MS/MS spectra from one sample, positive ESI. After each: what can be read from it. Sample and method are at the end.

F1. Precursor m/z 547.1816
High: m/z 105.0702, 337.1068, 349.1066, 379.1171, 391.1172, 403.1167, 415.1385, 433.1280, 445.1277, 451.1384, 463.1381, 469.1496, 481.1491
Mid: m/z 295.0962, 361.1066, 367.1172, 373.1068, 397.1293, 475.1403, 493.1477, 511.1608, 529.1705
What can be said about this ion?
Level 3: related to the [M+H-H2O]+ ion of 1-[2,4,6-Trihydroxy-3,5-bis(beta-D-glucopyranosyl)phenyl]-3-phenyl-1-propanone, O=C(CCc1ccccc1)c1c(O)c(C2OC(CO)C(O)C(O)C2O)c(O)c(C2OC(CO)C(O)C(O)C2O)c1O, with -H2O (-18.0106 Da). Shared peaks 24, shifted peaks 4. That gives C27H31O12+. The formula is firmer than the structure. Eluted at 308 s.
Fragment ions: 105.0702 C8H9+ | 295.0962 C18H15O4+ | 337.1068 C20H17O5+ | 349.1066 C21H17O5+ | 367.1172 C21H19O6+ | 379.1171 C22H19O6+ | 397.1293 C22H21O7+ | 403.1167 C24H19O6+ | 415.1385 C22H23O8+ | 433.1280 C25H21O7+ | 445.1277 C26H21O7+ | 451.1384 C25H23O8+ (C2H8O4 lost) | 463.1381 C26H23O8+ (CH8O4 lost) | 469.1496 C25H25O9+ (C2H6O3 lost) | 475.1403 C27H23O8+ (H8O4 lost) | 481.1491 C26H25O9+ (CH6O3 lost) | 493.1477 C27H25O9+ (3 H2O lost) | 511.1608 C27H27O10+ (2 H2O lost) | 529.1705 C27H29O11+ (H2O lost)

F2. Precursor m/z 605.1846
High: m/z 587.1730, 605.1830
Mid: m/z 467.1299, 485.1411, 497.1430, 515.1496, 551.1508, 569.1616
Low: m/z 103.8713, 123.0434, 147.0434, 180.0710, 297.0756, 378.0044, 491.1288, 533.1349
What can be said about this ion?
Likely formula C27H34O14 ([M+Na]+, ion C27H34NaO14+). (p = 0.97). Eluted at 308 s.
Fragment ions: 123.0434 C7H7O2+ | 147.0434 C9H7O2+ | 297.0756 C17H13O5+ | 467.1299 C23H24NaO9+ | 485.1411 C23H26NaO10+ | 515.1496 C24H28NaO11+ (C3H6O3 lost) | 587.1730 C27H32NaO13+ (H2O lost) | 605.1830 precursor

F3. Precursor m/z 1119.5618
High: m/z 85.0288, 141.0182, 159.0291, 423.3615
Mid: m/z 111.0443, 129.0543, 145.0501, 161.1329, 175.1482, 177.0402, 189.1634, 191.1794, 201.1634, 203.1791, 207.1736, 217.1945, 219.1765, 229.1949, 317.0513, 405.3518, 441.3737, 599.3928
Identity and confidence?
Likely formula C54H86O24 ([M+H]+, ion C54H87O24+). Class: Prenol lipids. (p = 0.94). Eluted at 318 s.
Fragment ions: 85.0288 C4H5O2+ | 111.0443 C6H7O2+ | 129.0543 C6H9O3+ | 141.0182 C6H5O4+ | 145.0501 C6H9O4+ | 159.0291 C6H7O5+ | 161.1329 C12H17+ | 175.1482 C13H19+ | 177.0402 C6H9O6+ | 189.1634 C14H21+ | 191.1794 C14H23+ | 201.1634 C15H21+ | 203.1791 C15H23+ | 207.1736 C14H23O+ | 217.1945 C16H25+ | 229.1949 C17H25+ | 317.0513 C12H13O10+ | 405.3518 C30H45+ | 423.3615 C30H47O+ | 441.3737 C30H49O2+

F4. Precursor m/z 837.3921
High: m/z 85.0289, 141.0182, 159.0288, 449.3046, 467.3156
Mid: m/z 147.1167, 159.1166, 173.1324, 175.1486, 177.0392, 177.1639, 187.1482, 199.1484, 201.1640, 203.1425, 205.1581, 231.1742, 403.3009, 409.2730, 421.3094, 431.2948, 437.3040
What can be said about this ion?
Likely formula C42H60O17 ([M+H]+, ion C42H61O17+). (p = 0.95). Eluted at 327 s.
Fragment ions: 85.0289 C4H5O2+ | 141.0182 C6H5O4+ | 147.1167 C11H15+ | 159.0288 C6H7O5+ | 159.1166 C12H15+ | 173.1324 C13H17+ | 175.1486 C13H19+ | 177.0392 C6H9O6+ | 177.1639 C13H21+ | 187.1482 C14H19+ | 199.1484 C15H19+ | 201.1640 C15H21+ | 203.1425 C14H19O+ | 205.1581 C14H21O+ | 231.1742 C16H23O+ | 403.3009 C29H39O+ | 409.2730 C27H37O3+ | 421.3094 C29H41O2+ | 431.2948 C30H39O2+ | 437.3040 C29H41O3+ | 449.3046 C30H41O3+ | 467.3156 C30H43O4+

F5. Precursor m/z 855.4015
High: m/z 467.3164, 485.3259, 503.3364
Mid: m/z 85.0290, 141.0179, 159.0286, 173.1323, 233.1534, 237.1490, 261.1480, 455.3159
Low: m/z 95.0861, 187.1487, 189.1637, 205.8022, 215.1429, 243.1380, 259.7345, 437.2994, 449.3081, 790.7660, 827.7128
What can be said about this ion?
Likely formula C42H62O18 ([M+H]+, ion C42H63O18+). Class: Prenol lipids. (p = 0.93). Eluted at 332 s.
Fragment ions: 85.0290 C4H5O2+ | 95.0861 C7H11+ | 141.0179 C6H5O4+ | 159.0286 C6H7O5+ | 173.1323 C13H17+ | 187.1487 C14H19+ | 189.1637 C14H21+ | 215.1429 C15H19O+ | 233.1534 C15H21O2+ | 237.1490 C14H21O3+ | 243.1380 C16H19O2+ | 261.1480 C16H21O3+ | 455.3159 C29H43O4+ | 467.3164 C30H43O4+ | 485.3259 C30H45O5+ | 503.3364 C30H47O6+

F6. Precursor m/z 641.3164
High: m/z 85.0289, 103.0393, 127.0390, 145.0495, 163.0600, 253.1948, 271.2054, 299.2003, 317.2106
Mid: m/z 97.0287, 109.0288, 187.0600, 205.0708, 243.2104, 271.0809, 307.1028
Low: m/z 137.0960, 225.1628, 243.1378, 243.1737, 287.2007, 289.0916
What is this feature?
Composition C32H49O13+; not identified further. (p = 1.00). Eluted at 337 s.
Fragment ions: 85.0289 C4H5O2+ | 97.0287 C5H5O2+ | 103.0393 C4H7O3+ | 109.0288 C6H5O2+ | 127.0390 C6H7O3+ | 137.0960 C9H13O+ | 145.0495 C6H9O4+ | 163.0600 C6H11O5+ | 187.0600 C8H11O5+ | 205.0708 C8H13O6+ | 243.1378 C16H19O2+ | 243.2104 C18H27+ | 253.1948 C19H25+ | 271.0809 C12H15O7+ | 271.2054 C19H27O+ | 287.2007 C19H27O2+ | 289.0916 C12H17O8+ | 299.2003 C20H27O2+ | 307.1028 C12H19O9+ | 317.2106 C20H29O3+

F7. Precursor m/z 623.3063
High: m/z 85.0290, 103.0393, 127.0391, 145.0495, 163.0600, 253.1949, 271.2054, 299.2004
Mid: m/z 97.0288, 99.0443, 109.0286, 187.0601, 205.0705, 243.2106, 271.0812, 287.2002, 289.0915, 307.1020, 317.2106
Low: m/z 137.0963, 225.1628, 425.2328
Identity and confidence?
Composition C32H47O12+; not identified further. (p = 0.95). Eluted at 337 s.
Fragment ions: 85.0290 C4H5O2+ | 97.0288 C5H5O2+ | 99.0443 C5H7O2+ | 103.0393 C4H7O3+ | 109.0286 C6H5O2+ | 127.0391 C6H7O3+ | 145.0495 C6H9O4+ | 163.0600 C6H11O5+ | 187.0601 C8H11O5+ | 205.0705 C8H13O6+ | 225.1628 C17H21+ | 243.2106 C18H27+ | 253.1949 C19H25+ | 271.0812 C12H15O7+ | 271.2054 C19H27O+ | 287.2002 C19H27O2+ | 289.0915 C12H17O8+ | 299.2004 C20H27O2+ | 307.1020 C12H19O9+ | 317.2106 C20H29O3+

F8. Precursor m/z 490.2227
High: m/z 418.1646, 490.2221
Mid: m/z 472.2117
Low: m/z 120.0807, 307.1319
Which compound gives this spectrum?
The ion is best explained as C29H32NO6+. Eluted at 339 s.
Fragment ions: 418.1646 C25H24NO5+ (C4H8O lost) | 472.2117 C29H30NO5+ (H2O lost) | 490.2221 precursor

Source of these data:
Organism or sample type: Glycyrrhiza lepidota
Instrument: Orbitrap Fusion
Run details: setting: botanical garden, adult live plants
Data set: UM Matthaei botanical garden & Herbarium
Keywords: Plant peptides
Repository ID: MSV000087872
